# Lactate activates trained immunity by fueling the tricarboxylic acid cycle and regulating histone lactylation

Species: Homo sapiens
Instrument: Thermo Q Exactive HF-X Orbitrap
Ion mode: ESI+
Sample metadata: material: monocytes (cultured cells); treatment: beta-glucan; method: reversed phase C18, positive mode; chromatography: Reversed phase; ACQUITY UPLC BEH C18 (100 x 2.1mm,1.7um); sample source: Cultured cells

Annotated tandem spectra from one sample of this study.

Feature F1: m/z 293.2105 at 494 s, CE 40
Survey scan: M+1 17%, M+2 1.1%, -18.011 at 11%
m/z 67.054, Int. 2 "C5H7+"
m/z 79.054, Int. 2 "C6H7+"
m/z 81.070, Int. 2 "C6H9+"
m/z 91.054, Int. 1 "C7H7+"
m/z 93.070, Int. 2 "C7H9+"
m/z 95.049, Int. 3 "C6H7O+"
m/z 105.070, Int. 1 "C8H9+"
m/z 107.049, Int. 2 "C7H7O+"
m/z 121.065, Int. 5 "C8H9O+"
m/z 151.112, Int. 2 "C10H15O+"
m/z 165.128, Int. 3 "C11H17O+"
m/z 177.127, Int. 2 "C12H17O+"
m/z 275.200, Int. 2 "C18H27O2+"
m/z 293.210, Int. 100 "precursor"
What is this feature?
Composition C18H29O3+; not identified further.

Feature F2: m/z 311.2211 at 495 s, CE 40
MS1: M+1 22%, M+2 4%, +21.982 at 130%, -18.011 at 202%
m/z 55.054, Int. 7 "C4H7+"
m/z 67.054, Int. 9 "C5H7+"
m/z 71.086, Int. 12 "C5H11+"
m/z 79.054, Int. 6 "C6H7+"
m/z 81.070, Int. 8 "C6H9+"
m/z 83.085, Int. 6 "C6H11+"
m/z 85.028, Int. 6 "C4H5O2+"
m/z 91.054, Int. 6 "C7H7+"
m/z 97.101, Int. 10 "C7H13+"
m/z 107.085, Int. 6 "C8H11+"
m/z 125.096, Int. 6 "C8H13O+"
m/z 275.200, Int. 7 "C18H27O2+"
m/z 293.210, Int. 100 "C18H29O3+"
m/z 311.219, Int. 6 "precursor"
Annotation?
Composition C18H31O4+; not identified further.

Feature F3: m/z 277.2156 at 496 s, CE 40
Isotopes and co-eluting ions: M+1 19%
m/z 67.054, Int. 26 "C5H7+"
m/z 79.054, Int. 35 "C6H7+"
m/z 81.070, Int. 27 "C6H9+"
m/z 91.054, Int. 19 "C7H7+"
m/z 93.070, Int. 56 "C7H9+"
m/z 95.085, Int. 19 "C7H11+"
m/z 105.070, Int. 15 "C8H9+"
m/z 107.085, Int. 29 "C8H11+"
m/z 119.086, Int. 13 "C9H11+"
m/z 121.101, Int. 19 "C9H13+"
m/z 135.117, Int. 23 "C10H15+"
m/z 149.132, Int. 14 "C11H17+"
m/z 259.205, Int. 12 "C18H27O+"
m/z 277.216, Int. 100 "precursor"
Identity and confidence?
Composition C18H29O2+; not identified further.

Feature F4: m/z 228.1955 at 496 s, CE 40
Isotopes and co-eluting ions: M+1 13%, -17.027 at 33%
m/z 55.054, Int. 24 "C4H7+"
m/z 67.054, Int. 49 "C5H7+"
m/z 69.070, Int. 19 "C5H9+"
m/z 71.049, Int. 12 "C4H7O+"
m/z 81.070, Int. 55 "C6H9+"
m/z 83.085, Int. 33 "C6H11+"
m/z 93.070, Int. 17 "C7H9+"
m/z 95.085, Int. 100 "C7H11+"
m/z 97.101, Int. 19 "C7H13+"
m/z 109.101, Int. 46 "C8H13+"
m/z 119.086, Int. 14 "C9H11+"
m/z 151.148, Int. 10 "C11H19+"
m/z 175.148, Int. 41 "C13H19+"
m/z 193.158, Int. 15 "C13H21O+"
Annotation?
Composition C13H26NO2+; not identified further.

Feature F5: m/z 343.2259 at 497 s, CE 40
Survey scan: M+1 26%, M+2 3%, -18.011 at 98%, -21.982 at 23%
m/z 67.054, Int. 27 "C5H7+"
m/z 81.070, Int. 48 "C6H9+"
m/z 91.054, Int. 52 "C7H7+"
m/z 93.070, Int. 27 "C7H9+"
m/z 105.070, Int. 37 "C8H9+"
m/z 117.070, Int. 41 "C9H9+"
m/z 119.085, Int. 35 "C9H11+"
m/z 129.070, Int. 31 "C10H9+"
m/z 131.085, Int. 53 "C10H11+"
m/z 143.085, Int. 27 "C11H11+"
m/z 145.101, Int. 25 "C11H13+"
m/z 169.101, Int. 39 "C13H13+"
m/z 325.216, Int. 81 "C22H29O2+"
m/z 343.226, Int. 100 "precursor"
Identity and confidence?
Composition C22H31O3+; not identified further.

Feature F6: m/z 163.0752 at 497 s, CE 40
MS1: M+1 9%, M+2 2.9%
m/z 79.054, Int. 3
m/z 95.049, Int. 11 "C6H7O+"
m/z 105.033, Int. 100 "C7H5O+"
m/z 107.086, Int. 2
m/z 123.945, Int. 3
m/z 133.028, Int. 6 "C8H5O2+"
m/z 135.044, Int. 8 "C8H7O2+"
m/z 163.075, Int. 14 "precursor"
Which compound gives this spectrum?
Composition C10H11O2+; not identified further.
Structure candidates for C10H10O2 [M+H]+, most likely first: 0.29 Allyl benzoate, C=CCOC(=O)c1ccccc1; 0.05 Benzoylacetone, CC(=O)CC(=O)c1ccccc1; 0.66 not listed

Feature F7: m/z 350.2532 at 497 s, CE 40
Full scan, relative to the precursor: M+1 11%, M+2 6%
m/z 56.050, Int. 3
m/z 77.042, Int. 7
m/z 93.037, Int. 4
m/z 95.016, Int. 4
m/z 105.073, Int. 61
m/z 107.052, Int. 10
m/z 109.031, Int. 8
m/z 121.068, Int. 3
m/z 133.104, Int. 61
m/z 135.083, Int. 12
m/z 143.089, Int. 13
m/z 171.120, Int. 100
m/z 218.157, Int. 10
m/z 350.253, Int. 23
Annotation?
Unassigned.

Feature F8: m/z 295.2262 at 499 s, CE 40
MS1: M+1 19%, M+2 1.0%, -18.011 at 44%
m/z 55.054, Int. 27 "C4H7+"
m/z 67.054, Int. 62 "C5H7+"
m/z 71.086, Int. 37 "C5H11+"
m/z 79.054, Int. 37 "C6H7+"
m/z 81.070, Int. 57 "C6H9+"
m/z 91.054, Int. 27 "C7H7+"
m/z 93.070, Int. 44 "C7H9+"
m/z 95.085, Int. 40 "C7H11+"
m/z 99.080, Int. 30 "C6H11O+"
m/z 105.070, Int. 27 "C8H9+"
m/z 107.086, Int. 31 "C8H11+"
m/z 151.112, Int. 42 "C10H15O+"
m/z 161.133, Int. 28 "C12H17+"
m/z 277.216, Int. 100 "C18H29O2+"
Annotation?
Composition C18H31O3+; not identified further.

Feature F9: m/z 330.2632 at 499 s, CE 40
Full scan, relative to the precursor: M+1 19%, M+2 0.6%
m/z 55.054, Int. 29 "C4H7+"
m/z 67.054, Int. 32 "C5H7+"
m/z 71.086, Int. 34 "C5H11+"
m/z 79.054, Int. 25 "C6H7+"
m/z 81.070, Int. 42 "C6H9+"
m/z 83.085, Int. 25 "C6H11+"
m/z 93.070, Int. 24 "C7H9+"
m/z 95.085, Int. 30 "C7H11+"
m/z 97.101, Int. 52 "C7H13+"
m/z 99.080, Int. 48 "C6H11O+"
m/z 125.096, Int. 49 "C8H13O+"
m/z 161.132, Int. 30 "C12H17+"
m/z 189.112, Int. 95 "C9H17O4+"
m/z 277.216, Int. 100 "C18H29O2+"
Annotation?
Composition C18H36NO4+; not identified further. Class: Fatty Acyls.

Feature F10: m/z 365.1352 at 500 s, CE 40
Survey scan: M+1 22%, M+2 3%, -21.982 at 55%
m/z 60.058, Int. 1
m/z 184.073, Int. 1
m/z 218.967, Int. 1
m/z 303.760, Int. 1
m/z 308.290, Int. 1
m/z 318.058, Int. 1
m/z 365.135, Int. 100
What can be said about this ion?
Not annotated.

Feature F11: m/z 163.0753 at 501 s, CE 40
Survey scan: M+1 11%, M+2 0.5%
m/z 95.049, Int. 10 "C6H7O+"
m/z 105.033, Int. 100 "C7H5O+"
m/z 133.028, Int. 3
m/z 135.044, Int. 3
m/z 163.075, Int. 15 "precursor"
What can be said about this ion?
Composition C10H11O2+; not identified further.

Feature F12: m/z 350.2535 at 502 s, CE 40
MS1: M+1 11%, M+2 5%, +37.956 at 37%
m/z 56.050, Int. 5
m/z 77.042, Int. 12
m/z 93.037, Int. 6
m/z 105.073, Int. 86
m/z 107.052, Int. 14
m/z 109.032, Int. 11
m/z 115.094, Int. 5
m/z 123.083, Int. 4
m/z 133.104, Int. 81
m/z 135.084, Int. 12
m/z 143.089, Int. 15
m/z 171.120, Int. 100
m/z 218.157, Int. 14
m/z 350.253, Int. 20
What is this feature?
Not annotated.

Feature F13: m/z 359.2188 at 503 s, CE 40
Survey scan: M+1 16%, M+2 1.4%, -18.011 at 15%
m/z 67.054, Int. 1 "C5H7+"
m/z 79.054, Int. 2 "C6H7+"
m/z 81.070, Int. 1 "C6H9+"
m/z 91.054, Int. 2 "C7H7+"
m/z 105.070, Int. 1 "C8H9+"
m/z 109.065, Int. 1 "C7H9O+"
m/z 119.085, Int. 1 "C9H11+"
m/z 129.070, Int. 1 "C10H9+"
m/z 131.085, Int. 1 "C10H11+"
m/z 143.085, Int. 1 "C11H11+"
m/z 173.132, Int. 1 "C13H17+"
m/z 207.063, Int. 1 "C9H12NaO4+"
m/z 341.210, Int. 2 "C20H30NaO3+"
m/z 359.218, Int. 100 "precursor"
Identity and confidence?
Likely formula C20H32O4 ([M+Na]+, ion C20H32NaO4+).

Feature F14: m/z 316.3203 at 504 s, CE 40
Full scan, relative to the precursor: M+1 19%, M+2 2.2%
m/z 57.070, Int. 6 "C4H9+"
m/z 60.044, Int. 1
m/z 70.065, Int. 8
m/z 71.086, Int. 5 "C5H11+"
m/z 79.078, Int. 1
m/z 79.080, Int. 1
m/z 85.101, Int. 3 "C6H13+"
m/z 88.076, Int. 16
m/z 106.086, Int. 22
m/z 298.309, Int. 1
m/z 316.320, Int. 100 "precursor"
Identity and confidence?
Composition C19H42NO2+; not identified further.

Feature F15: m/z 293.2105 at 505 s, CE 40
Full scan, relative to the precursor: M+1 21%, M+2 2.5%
m/z 67.054, Int. 2 "C5H7+"
m/z 79.054, Int. 2 "C6H7+"
m/z 81.070, Int. 2 "C6H9+"
m/z 91.054, Int. 1 "C7H7+"
m/z 93.070, Int. 1 "C7H9+"
m/z 95.049, Int. 3 "C6H7O+"
m/z 95.085, Int. 1 "C7H11+"
m/z 107.049, Int. 2 "C7H7O+"
m/z 109.065, Int. 1 "C7H9O+"
m/z 121.065, Int. 4 "C8H9O+"
m/z 151.112, Int. 2 "C10H15O+"
m/z 164.120, Int. 1 "C11H16O+•"
m/z 177.127, Int. 1 "C12H17O+"
m/z 293.210, Int. 100 "precursor"
Best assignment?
Composition C18H29O3+; not identified further.

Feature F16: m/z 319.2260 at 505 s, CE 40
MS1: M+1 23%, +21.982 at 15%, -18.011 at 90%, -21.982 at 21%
m/z 79.054, Int. 40 "C6H7+"
m/z 81.070, Int. 31 "C6H9+"
m/z 91.054, Int. 43 "C7H7+"
m/z 93.070, Int. 29 "C7H9+"
m/z 105.070, Int. 41 "C8H9+"
m/z 117.070, Int. 33 "C9H9+"
m/z 119.086, Int. 32 "C9H11+"
m/z 131.085, Int. 42 "C10H11+"
m/z 143.086, Int. 30 "C11H11+"
m/z 179.125, Int. 38
m/z 189.164, Int. 30 "C14H21+"
m/z 283.205, Int. 28 "C20H27O+"
m/z 301.216, Int. 100 "C20H29O2+"
m/z 319.225, Int. 76 "precursor"
Best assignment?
Composition C20H31O3+; not identified further.

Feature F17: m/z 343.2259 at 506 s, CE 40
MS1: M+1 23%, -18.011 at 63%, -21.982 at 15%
m/z 79.054, Int. 16 "C6H7+"
m/z 81.070, Int. 15 "C6H9+"
m/z 91.054, Int. 30 "C7H7+"
m/z 93.070, Int. 15 "C7H9+"
m/z 105.033, Int. 100 "C7H5O+"
m/z 105.070, Int. 21 "C8H9+"
m/z 129.070, Int. 17 "C10H9+"
m/z 131.086, Int. 26 "C10H11+"
m/z 143.085, Int. 17 "C11H11+"
m/z 163.075, Int. 99 "C10H11O2+"
m/z 169.101, Int. 16 "C13H13+"
m/z 240.232, Int. 45
m/z 325.216, Int. 35 "C22H29O2+"
m/z 343.225, Int. 50 "precursor"
Identity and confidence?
Composition C22H31O3+; not identified further.

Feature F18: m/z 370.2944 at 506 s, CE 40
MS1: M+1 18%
m/z 69.070, Int. 6 "C5H9+"
m/z 73.028, Int. 7 "C3H5O2+"
m/z 81.070, Int. 6 "C6H9+"
m/z 85.028, Int. 100 "C4H5O2+"
m/z 88.926, Int. 5
m/z 131.000, Int. 6
m/z 158.995, Int. 8
m/z 160.990, Int. 6
m/z 186.079, Int. 5
m/z 189.005, Int. 7
m/z 209.189, Int. 8 "C14H25O+"
m/z 219.112, Int. 8
m/z 311.221, Int. 20 "C18H31O4+"
m/z 370.294, Int. 76 "precursor"
Which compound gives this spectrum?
Composition C21H40NO4+; not identified further.

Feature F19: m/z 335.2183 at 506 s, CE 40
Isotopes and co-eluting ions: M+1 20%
m/z 149.936, Int. 1
m/z 163.147, Int. 1 "C12H19+"
m/z 191.144, Int. 1 "C13H19O+"
m/z 195.099, Int. 1 "C9H16NaO3+"
m/z 335.218, Int. 100 "precursor"
Best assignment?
Composition C18H32NaO4+; not identified further.

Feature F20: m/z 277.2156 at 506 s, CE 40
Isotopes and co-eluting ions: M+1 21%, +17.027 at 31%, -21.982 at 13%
m/z 67.054, Int. 29 "C5H7+"
m/z 69.070, Int. 15 "C5H9+"
m/z 79.054, Int. 39 "C6H7+"
m/z 81.070, Int. 36 "C6H9+"
m/z 91.054, Int. 23 "C7H7+"
m/z 93.070, Int. 61 "C7H9+"
m/z 95.086, Int. 22 "C7H11+"
m/z 105.070, Int. 24 "C8H9+"
m/z 107.086, Int. 36 "C8H11+"
m/z 119.086, Int. 15 "C9H11+"
m/z 121.101, Int. 18 "C9H13+"
m/z 135.117, Int. 21 "C10H15+"
m/z 147.117, Int. 12 "C11H15+"
m/z 277.216, Int. 100 "precursor"
Annotation?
Composition C18H29O2+; not identified further.

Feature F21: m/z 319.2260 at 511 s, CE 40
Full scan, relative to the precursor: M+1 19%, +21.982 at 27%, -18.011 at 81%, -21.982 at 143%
m/z 67.054, Int. 39 "C5H7+"
m/z 79.054, Int. 43 "C6H7+"
m/z 81.070, Int. 56 "C6H9+"
m/z 91.054, Int. 58 "C7H7+"
m/z 93.070, Int. 43 "C7H9+"
m/z 105.070, Int. 42 "C8H9+"
m/z 107.085, Int. 32 "C8H11+"
m/z 117.070, Int. 46 "C9H9+"
m/z 119.085, Int. 39 "C9H11+"
m/z 129.070, Int. 32 "C10H9+"
m/z 131.085, Int. 46 "C10H11+"
m/z 143.085, Int. 34 "C11H11+"
m/z 301.215, Int. 98 "C20H29O2+"
m/z 319.225, Int. 100 "precursor"
What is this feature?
Composition C20H31O3+; not identified further.

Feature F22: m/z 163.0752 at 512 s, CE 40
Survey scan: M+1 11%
m/z 95.049, Int. 8 "C6H7O+"
m/z 105.033, Int. 100 "C7H5O+"
m/z 163.075, Int. 14 "precursor"
What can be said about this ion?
Composition C10H11O2+; not identified further.

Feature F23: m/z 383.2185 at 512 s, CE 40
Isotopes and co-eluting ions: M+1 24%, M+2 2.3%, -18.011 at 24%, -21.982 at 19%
m/z 69.045, Int. 1
m/z 81.070, Int. 1 "C6H9+"
m/z 89.060, Int. 1
m/z 91.054, Int. 1 "C7H7+"
m/z 120.904, Int. 1
m/z 129.070, Int. 1 "C10H9+"
m/z 157.101, Int. 1 "C12H13+"
m/z 157.872, Int. 1
m/z 208.941, Int. 1
m/z 219.099, Int. 2 "C11H16NaO3+"
m/z 219.817, Int. 1
m/z 303.759, Int. 1
m/z 365.208, Int. 3 "C22H30NaO3+"
m/z 383.218, Int. 100 "precursor"
Best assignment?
Likely formula C22H32O4 ([M+Na]+, ion C22H32NaO4+). Another ion of the same compound would help confirm this.

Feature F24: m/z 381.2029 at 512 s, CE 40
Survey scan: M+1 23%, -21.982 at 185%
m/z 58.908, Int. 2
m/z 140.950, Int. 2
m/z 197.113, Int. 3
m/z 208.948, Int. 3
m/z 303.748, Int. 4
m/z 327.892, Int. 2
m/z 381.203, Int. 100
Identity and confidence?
No confident match or formula.

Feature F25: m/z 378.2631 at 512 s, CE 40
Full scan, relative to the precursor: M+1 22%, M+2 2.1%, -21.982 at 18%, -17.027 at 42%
m/z 67.054, Int. 69 "C5H7+"
m/z 79.054, Int. 76 "C6H7+"
m/z 81.070, Int. 51 "C6H9+"
m/z 91.054, Int. 100 "C7H7+"
m/z 93.070, Int. 60 "C7H9+"
m/z 105.070, Int. 62 "C8H9+"
m/z 107.086, Int. 36 "C8H11+"
m/z 117.070, Int. 74 "C9H9+"
m/z 119.085, Int. 31 "C9H11+"
m/z 129.070, Int. 44 "C10H9+"
m/z 131.086, Int. 46 "C10H11+"
m/z 143.086, Int. 39 "C11H11+"
m/z 155.086, Int. 28 "C12H11+"
m/z 169.101, Int. 28 "C13H13+"
Best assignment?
Composition C22H36NO4+; not identified further.

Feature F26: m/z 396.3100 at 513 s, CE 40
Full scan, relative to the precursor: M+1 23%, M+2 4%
m/z 57.034, Int. 2
m/z 60.081, Int. 7 "C3H10N+"
m/z 67.054, Int. 4 "C5H7+"
m/z 81.070, Int. 7 "C6H9+"
m/z 85.028, Int. 100 "C4H5O2+"
m/z 95.085, Int. 5 "C7H11+"
m/z 109.101, Int. 3
m/z 235.205, Int. 6 "C16H27O+"
m/z 253.216, Int. 2
m/z 303.753, Int. 2
m/z 337.237, Int. 10 "C20H33O4+"
m/z 396.310, Int. 67 "precursor"
Best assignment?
Level 3: CAR 16:2 | C23H41NO4 | [M+H]+.

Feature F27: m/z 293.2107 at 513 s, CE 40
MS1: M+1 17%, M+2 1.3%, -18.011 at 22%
m/z 55.018, Int. 10 "C3H3O+"
m/z 55.054, Int. 11 "C4H7+"
m/z 67.054, Int. 17 "C5H7+"
m/z 69.070, Int. 11 "C5H9+"
m/z 79.054, Int. 19 "C6H7+"
m/z 81.070, Int. 22 "C6H9+"
m/z 91.054, Int. 12 "C7H7+"
m/z 93.070, Int. 14 "C7H9+"
m/z 95.049, Int. 17 "C6H7O+"
m/z 95.086, Int. 14 "C7H11+"
m/z 107.085, Int. 11 "C8H11+"
m/z 125.096, Int. 25 "C8H13O+"
m/z 275.200, Int. 39 "C18H27O2+"
m/z 293.210, Int. 100 "precursor"
Identity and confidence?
Composition C18H29O3+; not identified further. Class: Fatty Acyls.

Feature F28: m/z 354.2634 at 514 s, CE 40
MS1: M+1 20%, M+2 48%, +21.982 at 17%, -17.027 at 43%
m/z 67.054, Int. 51 "C5H7+"
m/z 69.070, Int. 54 "C5H9+"
m/z 79.054, Int. 61 "C6H7+"
m/z 81.070, Int. 73 "C6H9+"
m/z 91.054, Int. 100 "C7H7+"
m/z 91.057, Int. 46
m/z 93.070, Int. 38 "C7H9+"
m/z 105.070, Int. 70 "C8H9+"
m/z 117.070, Int. 68 "C9H9+"
m/z 119.085, Int. 49 "C9H11+"
m/z 131.085, Int. 41 "C10H11+"
m/z 133.101, Int. 45 "C10H13+"
m/z 301.217, Int. 55 "C20H29O2+"
m/z 336.308, Int. 74
What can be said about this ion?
Composition C20H36NO4+; not identified further.

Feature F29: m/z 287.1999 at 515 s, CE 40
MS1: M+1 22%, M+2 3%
m/z 91.054, Int. 25 "C7H7+"
m/z 93.070, Int. 16 "C7H9+"
m/z 105.070, Int. 18 "C8H9+"
m/z 117.070, Int. 26 "C9H9+"
m/z 119.085, Int. 17 "C9H11+"
m/z 131.086, Int. 26 "C10H11+"
m/z 133.101, Int. 14 "C10H13+"
m/z 143.086, Int. 13 "C11H11+"
m/z 145.101, Int. 18 "C11H13+"
m/z 159.117, Int. 15 "C12H15+"
m/z 220.884, Int. 14
m/z 227.179, Int. 20 "C17H23+"
m/z 269.189, Int. 15 "C19H25O+"
m/z 287.200, Int. 100 "precursor"
Best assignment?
Composition C19H27O2+; not identified further.

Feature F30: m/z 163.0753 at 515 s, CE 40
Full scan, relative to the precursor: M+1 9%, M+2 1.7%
m/z 79.054, Int. 4
m/z 93.070, Int. 2
m/z 95.049, Int. 17 "C6H7O+"
m/z 105.034, Int. 100 "C7H5O+"
m/z 106.037, Int. 2
m/z 107.085, Int. 3
m/z 121.101, Int. 2
m/z 133.028, Int. 11 "C8H5O2+"
m/z 135.044, Int. 11 "C8H7O2+"
m/z 163.075, Int. 14 "precursor"
Annotation?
Composition C10H11O2+; not identified further.

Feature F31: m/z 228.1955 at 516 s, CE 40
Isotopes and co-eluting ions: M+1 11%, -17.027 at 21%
m/z 55.054, Int. 30 "C4H7+"
m/z 57.070, Int. 25 "C4H9+"
m/z 67.054, Int. 54 "C5H7+"
m/z 69.070, Int. 27 "C5H9+"
m/z 71.085, Int. 20 "C5H11+"
m/z 81.070, Int. 56 "C6H9+"
m/z 83.086, Int. 41 "C6H11+"
m/z 85.101, Int. 16 "C6H13+"
m/z 95.086, Int. 100 "C7H11+"
m/z 97.101, Int. 19 "C7H13+"
m/z 109.101, Int. 67 "C8H13+"
m/z 175.148, Int. 59 "C13H19+"
m/z 193.159, Int. 23 "C13H21O+"
m/z 228.195, Int. 18 "precursor"
Identity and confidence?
Composition C13H26NO2+; not identified further. Class: Fatty Acyls.

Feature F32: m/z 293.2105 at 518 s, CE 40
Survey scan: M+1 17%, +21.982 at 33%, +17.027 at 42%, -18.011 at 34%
m/z 55.018, Int. 25 "C3H3O+"
m/z 67.054, Int. 21 "C5H7+"
m/z 79.054, Int. 24 "C6H7+"
m/z 81.070, Int. 31 "C6H9+"
m/z 91.054, Int. 23 "C7H7+"
m/z 93.070, Int. 20 "C7H9+"
m/z 95.049, Int. 24 "C6H7O+"
m/z 95.085, Int. 21 "C7H11+"
m/z 97.065, Int. 68 "C6H9O+"
m/z 133.101, Int. 20 "C10H13+"
m/z 151.112, Int. 42 "C10H15O+"
m/z 219.174, Int. 49 "C15H23O+"
m/z 275.200, Int. 66 "C18H27O2+"
m/z 293.209, Int. 100 "precursor"
Identity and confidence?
Composition C18H29O3+; not identified further. Class: Fatty Acyls.

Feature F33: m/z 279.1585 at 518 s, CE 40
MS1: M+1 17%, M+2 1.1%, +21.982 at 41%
m/z 57.070, Int. 2
m/z 121.028, Int. 3
m/z 149.023, Int. 100 "C8H5O3+"
Annotation?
Likely formula C16H22O4 ([M+H]+, ion C16H23O4+). Class: Benzene and substituted derivatives.
Structure candidates for C16H22O4 [M+H]+, most likely first: 0.30 Diisobutyl phthalate, CC(C)COC(=O)c1ccccc1C(=O)OCC(C)C; 0.10 Octyl hydrogen phthalate, CCCCCCCCOC(=O)c1ccccc1C(=O)O; 0.08 Dibutyl phthalate, CCCCOC(=O)c1ccccc1C(=O)OCCCC; 0.03 Butyl isobutyl phthalate, CCCCOC(=O)c1ccccc1C(=O)OCC(C)C; 0.49 not listed
